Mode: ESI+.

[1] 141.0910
strong (>30%): 57.034 [C3H5O+ (C5H8O lost)] 95.086 [C7H11+ (CH2O2 lost)] 97.065 [C6H9O+ (C2H4O lost)] 113.096 [C7H13O+ (CO lost)]
medium (5-30%): 55.018 [C3H3O+ (C5H10O lost)] 55.055 [C4H7+ (C4H6O2 lost)] 56.965 67.055 [C5H7+ (C3H6O2 lost)] 69.070 [C5H9+ (C3H4O2 lost)] 71.050 [C4H7O+ (C4H6O lost)] 81.070 [C6H9+ (C2H4O2 lost)] 85.029 [C4H5O2+ (C4H8 lost)] 95.049 [C6H7O+ (C2H6O lost)] 97.992 99.044 [C5H7O2+ (C3H6 lost)] 104.031 113.036 113.964 116.002 123.081 126.031 131.974 141.091 [C8H13O2+ precursor]
weak (<5%): 72.938 79.055 [C6H7+ (C2H6O2 lost)] 93.070 [C7H9+ (CH4O2 lost)] 116.031 116.966
ID: The ion is C8H13O2+. Eluted at 1.7 min.

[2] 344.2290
strong (>30%): 89.060 [C4H9O2+ (*CCOCCO)] 133.086
medium (5-30%): 123.044 [C7H7O2+] 165.055 [C9H9O3+] 177.112 [C8H17O4+ (*CCOCCOCCOCCO)] 181.050 193.050 327.202 [C14H31O8+ (NH3 lost)]
weak (<5%): 182.053 217.039 259.075
ID: Best structure, with high confidence: heptaethylene glycol, OCCOCCOCCOCCOCCOCCOCCO (C14H30O8, [M+NH4]+). Likely class: Organooxygen compounds. Eluted at 1.7 min.
Candidates for C14H30O8 [M+NH4]+, with the chance of each: heptaethylene glycol, OCCOCCOCCOCCOCCOCCOCCO 0.93; other 0.07

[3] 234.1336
strong (>30%): 97.065 [C6H9O+] 111.081 [C7H11O+] 139.076 [C8H11O2+ (C2H9NO3 lost)] 153.091 [C9H13O2+ (CH7NO3 lost)] 157.086 [C8H13O3+ (C2H7NO2 lost)] 181.122 199.097 [C10H15O4+ (H2O + NH3 lost)] 199.133
medium (5-30%): 69.070 [C5H9+] 81.070 [C6H9+] 84.960 91.054 [C7H7+] 93.070 [C7H9+] 95.049 [C6H7O+] 95.086 [C7H11+] 107.086 [C8H11+] 109.065 [C7H9O+] 127.076 [C7H11O2+] 129.055 [C6H9O3+] 135.081 143.054 143.071 [C7H11O3+ (C3H9NO2 lost)] 153.127 163.112 171.102 [C9H15O3+ (CH5NO2 lost)] 181.087 [C10H13O3+ (2 H2O + NH3 lost)] 217.038 217.107 [C10H17O5+ (NH3 lost)]
ID: Likely formula C10H16O5 ([M+NH4]+, ion C10H20NO5+). Eluted at 1.7 min.

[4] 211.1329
strong (>30%): 95.049 [C6H7O+] 99.044 [C5H7O2+]
medium (5-30%): 71.050 [C4H7O+] 93.070 [C7H9+] 109.065 [C7H9O+] 133.101 135.081 151.112 [C10H15O+ (C2H4O2 lost)] 153.091 [C9H13O2+ (C3H6O lost)] 169.123 [C10H17O2+ (C2H2O lost)]
weak (<5%): 95.086 [C7H11+] 107.086 111.081 123.081 175.112 [C12H15O+ (2 H2O lost)] 193.120 211.130
ID: The ion is C12H19O3+. Eluted at 1.8 min.

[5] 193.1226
strong (>30%): 135.081
medium (5-30%): 59.050 [C3H7O+] 91.054 [C7H7+] 93.070 [C7H9+] 105.070 [C8H9+ (C4H8O2 lost)] 107.086 [C8H11+ (C4H6O2 lost)] 123.081 133.065 [C9H9O+ (C3H8O lost)] 133.101 147.081 [C10H11O+ (C2H6O lost)] 151.112 [C10H15O+ (C2H2O lost)] 175.112 [C12H15O+ (H2O lost)] 193.122 [C12H17O2+ precursor]
weak (<5%): 69.070 [C5H9+] 71.050 [C4H7O+] 79.054 95.049 99.044 [C5H7O2+ (C7H10 lost)] 109.065 [C7H9O+ (C5H8O lost)] 117.070 119.086 [C9H11+ (C3H6O2 lost)] 136.084 147.117 175.077 179.034
ID: The ion is C12H17O2+. Eluted at 1.8 min.

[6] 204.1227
strong (>30%): 123.081 151.076 [C9H11O2+ (2 H2O + NH3 lost)] 169.086 [C9H13O3+ (H2O + NH3 lost)] 187.097 [C9H15O4+ (NH3 lost)]
medium (5-30%): 55.055 [C4H7+] 57.034 [C3H5O+] 69.070 [C5H9+] 79.055 [C6H7+] 81.070 [C6H9+] 83.086 [C6H11+] 93.070 [C7H9+] 95.086 [C7H11+] 105.070 [C8H9+ (CH9NO4 lost)] 111.081 [C7H11O+ (C2H7NO3 lost)] 141.091 [C8H13O2+ (CH5NO2 lost)]
weak (<5%): 67.055 84.089 97.065 133.065
ID: The ion is C9H18NO4+. Eluted at 1.8 min.

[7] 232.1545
strong (>30%): 95.049 [C6H7O+] 99.044 [C5H7O2+] 118.050 119.085 [C9H11+] 133.101 137.096 [C9H13O+ (C2H9NO3 lost)] 151.112 [C10H15O+ (CH7NO3 lost)] 152.071 [C8H10NO2+ (C3H12O2 lost)] 179.107 [C11H15O2+ (2 H2O + NH3 lost)] 197.117 [C11H17O3+ (H2O + NH3 lost)]
medium (5-30%): 69.070 [C5H9+] 71.050 [C4H7O+] 93.070 [C7H9+] 97.065 [C6H9O+] 97.101 [C7H13+] 107.086 [C8H11+] 109.065 [C7H9O+] 110.060 117.070 [C9H9+] 125.060 [C7H9O2+] 135.081 143.054 152.059 155.071 [C8H11O3+ (C3H11NO lost)] 161.097 [C11H13O+ (H9NO3 lost)] 172.134 [C9H18NO2+ (C2H4O2 lost)] 174.103 197.081
ID: The ion is C11H22NO4+. Eluted at 1.8 min.

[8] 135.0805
strong (>30%): 79.055 [C6H7+ (C3H4O lost)] 91.054 [C7H7+ (C2H4O lost)] 107.086 [C8H11+ (CO lost)] 135.081
medium (5-30%): 55.018 [C3H3O+ (C6H8 lost)] 56.965 69.034 [C4H5O+ (C5H6 lost)] 69.070 [C5H9+ (C4H2O lost)] 73.065 79.018 [C5H3O+ (C4H8 lost)] 88.023 93.070 [C7H9+ (C2H2O lost)] 95.049 [C6H7O+ (C3H4 lost)] 105.070 [C8H9+ (CH2O lost)] 107.049 [C7H7O+ (C2H4 lost)] 109.065 [C7H9O+ (C2H2 lost)] 115.054 117.070 [C9H9+ (H2O lost)]
weak (<5%): 97.991 106.073 108.089 116.002 119.060
ID: The ion is C9H11O+. Eluted at 1.8 min.

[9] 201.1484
strong (>30%): 71.050 [C4H7O+] 73.065 [C4H9O+] 93.070 [C7H9+] 95.086 [C7H11+] 97.065 [C6H9O+] 99.044 [C5H7O2+] 99.081 [C6H11O+] 183.102 183.138 [C11H19O2+ (H2O lost)]
medium (5-30%): 67.055 [C5H7+] 81.070 [C6H9+] 85.065 [C5H9O+] 95.049 [C6H7O+] 105.070 [C8H9+ (C3H12O3 lost)] 107.086 [C8H11+ (C3H10O3 lost)] 109.101 [C8H13+ (C3H8O3 lost)] 111.081 [C7H11O+ (C4H10O2 lost)] 123.081 127.075 [C7H11O2+ (C4H10O lost)] 137.096 [C9H13O+ (C2H8O2 lost)] 137.133 [C10H17+ (CH2O2 + H2O lost)] 141.091 [C8H13O2+ (C3H8O lost)] 147.117 [C11H15+ (3 H2O lost)] 153.128 [C10H17O+ (CH4O2 lost)] 155.107 [C9H15O2+ (C2H6O lost)] 165.091 165.128 [C11H17O+ (2 H2O lost)] 182.090
ID: Likely formula C11H20O3 ([M+H]+, ion C11H21O3+). Eluted at 1.8 min.

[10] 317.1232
strong (>30%): 102.091 194.058 [C10H10O4+•] 197.081 [C10H13O4+] 209.081 [C11H13O4+] 263.091 [C14H15O5+ (3 H2O lost)]
medium (5-30%): 61.029 [C2H5O2+] 81.034 [C5H5O+] 95.049 [C6H7O+] 99.044 [C5H7O2+] 115.039 [C5H7O3+] 123.117 [C9H15+] 153.055 [C8H9O3+] 165.055 [C9H9O3+] 167.070 [C9H11O3+] 170.058 [C8H10O4+•] 178.063 [C10H10O3+•] 181.086 [C10H13O3+] 182.058 [C9H10O4+•] 185.081 [C9H13O4+] 192.078 195.064 221.081 [C12H13O4+ (C2H8O4 lost)] 223.097 [C12H15O4+ (C2H6O4 lost)] 227.092 [C11H15O5+ (C3H6O3 lost)] 235.097 [C13H15O4+ (CH6O4 lost)] 251.091 [C13H15O5+ (CH6O3 lost)] 265.143 281.102 [C14H17O6+ (2 H2O lost)]
ID: Likely formula C14H20O8 ([M+H]+, ion C14H21O8+). Eluted at 1.8 min.

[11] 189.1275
strong (>30%): 171.117 [C13H15+ (H2O lost)] 189.128 [C13H17O+ precursor]
medium (5-30%): 95.086 [C7H11+ (C6H6O lost)] 96.089 105.070 [C8H9+ (C5H8O lost)] 107.086 [C8H11+ (C5H6O lost)] 119.086 [C9H11+ (C4H6O lost)] 123.081 124.084 125.096 143.086 [C11H11+ (C2H6O lost)] 145.101 [C11H13+ (C2H4O lost)] 147.081 [C10H11O+ (C3H6 lost)] 147.117 [C11H15+ (C2H2O lost)] 152.079 153.092 156.094 [C12H12+•] 159.117 [C12H15+ (CH2O lost)]
weak (<5%): 69.034 [C4H5O+] 79.055 [C6H7+] 81.070 [C6H9+] 82.073 93.070 [C7H9+ (C6H8O lost)] 97.101 [C7H13+ (C6H4O lost)] 131.086 [C10H11+ (C3H6O lost)] 135.081 142.095 174.105
ID: The ion is C13H17O+. Eluted at 1.8 min.

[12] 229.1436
strong (>30%): 95.049 [C6H7O+] 99.044 [C5H7O2+] 169.123 [C10H17O2+ (C2H4O2 lost)]
medium (5-30%): 71.050 [C4H7O+] 93.070 [C7H9+] 109.065 [C7H9O+] 133.101 135.081 151.112 [C10H15O+ (C2H6O3 lost)] 153.091 [C9H13O2+ (C3H8O2 lost)] 175.112 [C12H15O+ (3 H2O lost)] 193.123 [C12H17O2+ (2 H2O lost)] 211.133 [C12H19O3+ (H2O lost)]
weak (<5%): 95.086 [C7H11+] 107.086 111.081
ID: Likely formula C12H20O4 ([M+H]+, ion C12H21O4+). Eluted at 1.8 min.

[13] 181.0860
strong (>30%): 135.081 163.076 [C10H11O2+ (H2O lost)] 181.086 [C10H13O3+ precursor]
medium (5-30%): 56.965 71.050 [C4H7O+] 79.054 [C6H7+] 83.049 [C5H7O+ (C5H6O2 lost)] 93.070 [C7H9+ (C3H4O3 lost)] 95.049 [C6H7O+ (C4H6O2 lost)] 97.065 [C6H9O+ (C4H4O2 lost)] 99.044 [C5H7O2+ (C5H6O lost)] 107.086 [C8H11+ (C2H2O3 lost)] 111.081 [C7H11O+ (C3H2O2 lost)] 117.070 [C9H9+ (CH2O2 + H2O lost)] 121.029 [C7H5O2+ (C3H8O lost)] 121.065 [C8H9O+ (C2H4O2 lost)] 121.101 123.044 [C7H7O2+ (C3H6O lost)] 123.081 137.036 139.076 [C8H11O2+ (C2H2O lost)] 153.091 [C9H13O2+ (CO lost)] 164.107
weak (<5%): 55.018 [C3H3O+] 91.054 [C7H7+ (C3H6O3 lost)] 105.070 109.065 [C7H9O+ (C3H4O2 lost)] 164.079
ID: The ion is C10H13O3+. Eluted at 1.9 min.

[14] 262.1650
strong (>30%): 81.070 [C6H9+] 116.071 120.081 123.081 167.107 [C10H15O2+ (C2H9NO3 lost)] 179.107 [C11H15O2+ (CH9NO3 lost)] 191.107 [C12H15O2+ (H9NO3 lost)] 197.117 [C11H17O3+ (CH7NO2 lost)] 209.118 [C12H17O3+ (2 H2O + NH3 lost)] 227.128 [C12H19O4+ (H2O + NH3 lost)] 245.139 [C12H21O5+ (NH3 lost)]
medium (5-30%): 83.049 [C5H7O+] 90.055 95.086 [C7H11+] 99.044 [C5H7O2+] 101.060 [C5H9O2+] 107.086 [C8H11+] 117.055 [C5H9O3+] 129.055 [C6H9O3+] 139.076 [C8H11O2+] 141.091 [C8H13O2+] 149.096 [C10H13O+] 151.076 [C9H11O2+] 157.076 163.112 [C11H15O+ (CH9NO4 lost)] 175.087 181.123 [C11H17O2+ (CH7NO3 lost)] 227.093
ID: The ion is C12H24NO5+. Eluted at 1.9 min.

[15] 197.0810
strong (>30%): 125.060 [C7H9O2+ (C3H4O2 lost)] 151.039 [C8H7O3+ (C2H6O lost)] 179.071 [C10H11O3+ (H2O lost)]
medium (5-30%): 73.029 [C3H5O2+] 137.096 151.075 [C9H11O2+ (CH2O2 lost)] 179.106 197.081 [C10H13O4+ precursor]
weak (<5%): 99.044
ID: The ion is C10H13O4+. Eluted at 1.9 min.

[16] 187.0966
strong (>30%): 95.086 [C7H11+ (C2H4O4 lost)] 123.081 151.076 [C9H11O2+ (2 H2O lost)]
medium (5-30%): 79.055 [C6H7+] 81.070 [C6H9+] 105.070 [C8H9+ (CH6O4 lost)] 141.091 [C8H13O2+ (CH2O2 lost)] 169.086 [C9H13O3+ (H2O lost)] 187.097 [C9H15O4+ precursor]
weak (<5%): 97.065
ID: Likely formula C9H14O4 ([M+H]+, ion C9H15O4+). Eluted at 1.9 min.

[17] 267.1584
strong (>30%): 99.044 [C5H7O2+] 209.118 [C12H17O3+ (C3H6O lost)] 249.148 [C15H21O3+ (H2O lost)] 267.157 [C15H23O4+ precursor]
medium (5-30%): 81.070 [C6H9+] 85.065 [C5H9O+] 93.070 [C7H9+] 95.049 [C6H7O+] 95.086 [C7H11+] 97.065 [C6H9O+] 101.060 [C5H9O2+] 107.086 [C8H11+] 109.065 [C7H9O+] 111.081 [C7H11O+] 121.101 123.081 125.060 [C7H9O2+] 135.080 139.076 [C8H11O2+] 141.091 [C8H13O2+] 149.096 [C10H13O+] 167.107 [C10H15O2+] 173.096 [C12H13O+ (C3H10O3 lost)] 189.128 [C13H17O+ (C2H6O3 lost)] 191.107 [C12H15O2+ (C3H8O2 lost)] 207.138 [C13H19O2+ (C2H4O2 lost)] 231.138 [C15H19O2+ (2 H2O lost)] 243.055
ID: The ion is C15H23O4+. Eluted at 1.9 min.

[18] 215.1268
strong (>30%): 71.050 [C4H7O+] 81.070 [C6H9+] 95.086 [C7H11+] 99.044 [C5H7O2+] 109.065 [C7H9O+] 123.081 127.112 [C8H15O+ (C3H4O3 lost)] 133.101 137.096 [C9H13O+ (C2H6O3 lost)] 151.076 [C9H11O2+ (C2H8O2 lost)] 151.112 [C10H15O+ (CH2O2 + H2O lost)] 155.107 [C9H15O2+ (C2H4O2 lost)] 179.071 179.107 [C11H15O2+ (2 H2O lost)] 181.086 [C10H13O3+ (CH6O lost)] 197.118 [C11H17O3+ (H2O lost)] 215.124
medium (5-30%): 93.070 [C7H9+] 95.049 [C6H7O+] 97.065 [C6H9O+] 107.086 [C8H11+] 109.101 [C8H13+] 111.081 [C7H11O+] 119.086 [C9H11+ (C2H8O4 lost)] 139.075 [C8H11O2+ (C3H8O2 lost)] 160.039 161.096 [C11H13O+ (3 H2O lost)] 199.097 [C10H15O4+ (CH4 lost)]
ID: Likely formula C11H18O4 ([M+H]+, ion C11H19O4+). Eluted at 2.0 min.

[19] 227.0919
strong (>30%): 73.029 [C3H5O2+] 140.047 [C7H8O3+•] 155.071 [C8H11O3+ (C3H4O2 lost)] 181.050 [C9H9O4+ (C2H6O lost)]
medium (5-30%): 55.018 [C3H3O+] 95.049 [C6H7O+] 123.044 [C7H7O2+] 123.081 149.096 [C10H13O+ (CH2O4 lost)] 209.081 [C11H13O4+ (H2O lost)] 227.092 [C11H15O5+ precursor]
weak (<5%): 71.050 93.070 [C7H9+] 95.086 [C7H11+] 96.089 97.065 99.044 107.086 [C8H11+] 109.065 [C7H9O+] 121.101 125.060 [C7H9O2+] 125.096 151.076 163.112 167.071 [C9H11O3+ (C2H4O2 lost)] 167.107 171.065 209.115
ID: Likely formula C11H14O5 ([M+H]+, ion C11H15O5+). Likely class: Organooxygen compounds. Eluted at 2.0 min.
Candidates for C11H14O5 [M+H]+, with the chance of each: COc1cc(C(=O)CCO)cc(OC)c1O 0.44; COc1cc(C(=O)CCO)cc(CO)c1O 0.03; other 0.53

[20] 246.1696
strong (>30%): 86.097 99.044 [C5H7O2+]
medium (5-30%): 81.070 [C6H9+] 87.100 93.070 [C7H9+] 95.049 [C6H7O+] 95.086 [C7H11+] 101.060 [C5H9O2+] 107.086 [C8H11+] 109.065 [C7H9O+] 111.081 [C7H11O+] 130.050 133.101 135.081 147.078 151.112 [C10H15O+ (C2H9NO3 lost)] 153.091 [C9H13O2+ (C3H11NO2 lost)] 165.091 [C10H13O2+ (C2H11NO2 lost)] 167.107 [C10H15O2+ (C2H9NO2 lost)] 169.122 [C10H17O2+ (C2H7NO2 lost)] 191.107 193.086 193.123 [C12H17O2+ (2 H2O + NH3 lost)] 209.118 210.149 [C12H20NO2+ (2 H2O lost)] 211.097 211.133 [C12H19O3+ (H2O + NH3 lost)] 228.196
ID: The ion is C12H24NO4+. Eluted at 2.0 min.

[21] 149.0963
strong (>30%): 107.086 [C8H11+ (C2H2O lost)] 149.096 [C10H13O+ precursor]
medium (5-30%): 56.965 69.034 [C4H5O+ (C6H8 lost)] 79.055 [C6H7+ (C4H6O lost)] 91.054 [C7H7+ (C3H6O lost)] 93.070 [C7H9+ (C3H4O lost)] 99.003 105.070 [C8H9+ (C2H4O lost)] 121.065 [C8H9O+ (C2H4 lost)] 121.101 122.019 131.086 [C10H11+ (H2O lost)]
weak (<5%): 55.018 [C3H3O+ (C7H10 lost)] 57.034 [C3H5O+ (C7H8 lost)] 81.070 [C6H9+ (C4H4O lost)] 95.049 [C6H7O+ (C4H6 lost)] 103.054 [C8H7+ (C2H6O lost)] 107.049 [C7H7O+ (C3H6 lost)] 109.065 [C7H9O+ (C3H4 lost)] 116.062 121.029 123.081 125.961 129.039 129.070 132.004 138.044
ID: The ion is C10H13O+. Eluted at 2.0 min.

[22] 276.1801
strong (>30%): 97.065 [C6H9O+] 99.044 [C5H7O2+] 101.060 [C5H9O2+] 111.081 [C7H11O+] 127.076 [C7H11O2+] 205.123 [C13H17O2+ (H9NO3 lost)] 223.133 [C13H19O3+ (2 H2O + NH3 lost)] 241.107 241.144 [C13H21O4+ (H2O + NH3 lost)] 259.154 [C13H23O5+ (NH3 lost)]
medium (5-30%): 95.049 [C6H7O+] 95.086 [C7H11+] 107.086 [C8H11+] 109.065 [C7H9O+] 123.081 139.076 [C8H11O2+] 153.092 159.117 [C12H15+] 163.112 [C11H15O+] 177.128 [C12H17O+ (CH9NO4 lost)] 181.086 [C10H13O3+ (C3H13NO2 lost)] 181.123 [C11H17O2+ (C2H9NO3 lost)] 187.112 [C13H15O+ (H11NO4 lost)] 195.102 [C11H15O3+ (C2H11NO2 lost)] 199.097 [C10H15O4+ (C3H11NO lost)] 211.133 [C12H19O3+ (CH7NO2 lost)] 223.100 259.117
ID: Likely formula C13H22O5 ([M+NH4]+, ion C13H26NO5+). Eluted at 2.0 min.

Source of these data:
Source: Homo sapiens
Mass spectrometer: Q Exactive
Study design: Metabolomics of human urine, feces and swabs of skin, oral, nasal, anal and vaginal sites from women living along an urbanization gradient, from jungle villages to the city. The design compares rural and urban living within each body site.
Material: vagina
Extract: ethanol-water (9:1)
Method: C18 positive ESI, Q Exactive
Clinical group: healthy
Data set: Amerindians UrbanizationGradient
Tags: feces, urine, skin, urban
Accession: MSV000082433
